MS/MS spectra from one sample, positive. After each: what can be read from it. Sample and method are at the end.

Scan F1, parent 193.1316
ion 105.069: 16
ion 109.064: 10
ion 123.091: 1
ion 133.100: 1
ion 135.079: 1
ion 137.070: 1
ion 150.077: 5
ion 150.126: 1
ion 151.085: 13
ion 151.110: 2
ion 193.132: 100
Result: C11H17N2O+; most likely C11H16N2O as [M+H]+. No structure assigned. Observed at 2.5 min.
Annotated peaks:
- 105.069 C8H9+ loss of C3H8N2O
- 109.064 C7H9O+ loss of C4H8N2
- 123.091 C7H11N2+ loss of C4H6O
- 133.100 C10H13+ loss of CH4N2O
- 135.079 C9H11O+ loss of C2H6N2
- 137.070 C7H9N2O+ loss of C4H8
- 150.077 C8H10N2O+•
- 150.126 C10H16N+ loss of HNCO
- 151.085 C8H11N2O+ loss of C3H6
- 151.110 C10H15O+ loss of CH2N2
- 193.132 precursor

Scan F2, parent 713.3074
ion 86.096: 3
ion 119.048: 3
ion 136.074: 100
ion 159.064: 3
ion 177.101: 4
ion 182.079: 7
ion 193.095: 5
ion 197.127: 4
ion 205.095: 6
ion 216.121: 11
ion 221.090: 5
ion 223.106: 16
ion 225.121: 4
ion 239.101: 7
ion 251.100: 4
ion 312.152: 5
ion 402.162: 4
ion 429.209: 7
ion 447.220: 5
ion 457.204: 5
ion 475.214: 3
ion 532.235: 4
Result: C34H45N6O11+; most likely C34H44N6O11 as [M+H]+. No structure assigned. Likely class: Polypeptides. Observed at 2.4 min.
Candidates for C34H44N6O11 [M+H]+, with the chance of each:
- CC(C)CC(NC(=O)C1CCC(=O)N1)C(=O)NC(CO)C(=O)NC(Cc1ccc(O)cc1)C(=O)NCC(=O)NC(Cc1ccc(O)cc1)C(=O)O (in silico) 15%
- other 85%
Annotated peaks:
- 136.074 C8H10NO+
- 182.079 C9H12NO3+
- 193.095 C10H13N2O2+
- 197.127 C10H17N2O2+
- 205.095 C11H13N2O2+
- 216.121 C10H18NO4+
- 221.090 C11H13N2O3+
- 223.106 C11H15N2O3+
- 225.121 C11H17N2O3+
- 239.101 C11H15N2O4+
- 312.152 C14H22N3O5+
- 402.162 C20H24N3O6+
- 429.209 C22H29N4O5+
- 447.220 C22H31N4O6+
- 532.235 C25H34N5O8+

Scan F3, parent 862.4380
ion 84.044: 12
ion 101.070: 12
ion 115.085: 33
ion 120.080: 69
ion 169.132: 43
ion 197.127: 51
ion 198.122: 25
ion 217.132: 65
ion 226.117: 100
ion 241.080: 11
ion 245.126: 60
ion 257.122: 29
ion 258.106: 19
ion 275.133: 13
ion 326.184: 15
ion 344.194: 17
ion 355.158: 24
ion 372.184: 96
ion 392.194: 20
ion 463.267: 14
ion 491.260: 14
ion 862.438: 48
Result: C43H60N9O10+; most likely C43H59N9O10 as [M+H]+. No structure assigned. Observed at 2.5 min.
Candidates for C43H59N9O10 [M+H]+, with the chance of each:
- CC(C)C(N)C(=O)N1CCCC1C(=O)NC(Cc1ccccc1)C(=O)NC(Cc1ccccc1)C(=O)N1CCCC1C(=O)NC(CCC(N)=O)C(=O)NC(CCC(N)=O)C(=O)O (in silico) 21%
- other 79%
Annotated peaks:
- 84.044 C4H6NO+
- 101.070 C4H9N2O+
- 115.085 C5H11N2O+
- 120.080 C8H10N+
- 169.132 C9H17N2O+
- 197.127 C10H17N2O2+
- 198.122 C9H16N3O2+
- 217.132 C13H17N2O+
- 226.117 C10H16N3O3+
- 241.080 C10H13N2O5+
- 245.126 C14H17N2O2+
- 257.122 C10H17N4O4+
- 258.106 C10H16N3O5+
- 275.133 C10H19N4O5+
- 326.184 C19H24N3O2+
- 344.194 C19H26N3O3+
- 355.158 C15H23N4O6+
- 372.184 C15H26N5O6+
- 392.194 C23H26N3O3+
- 862.438 precursor

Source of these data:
Source: Homo sapiens
Mass spectrometer: Q Exactive
Preparation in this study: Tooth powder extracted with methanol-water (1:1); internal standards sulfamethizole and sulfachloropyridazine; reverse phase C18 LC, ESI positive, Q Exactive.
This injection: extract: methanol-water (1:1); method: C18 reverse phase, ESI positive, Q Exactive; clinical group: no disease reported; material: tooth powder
Study: phase2 1000 teeth
Tags: Teeth, Stains
MassIVE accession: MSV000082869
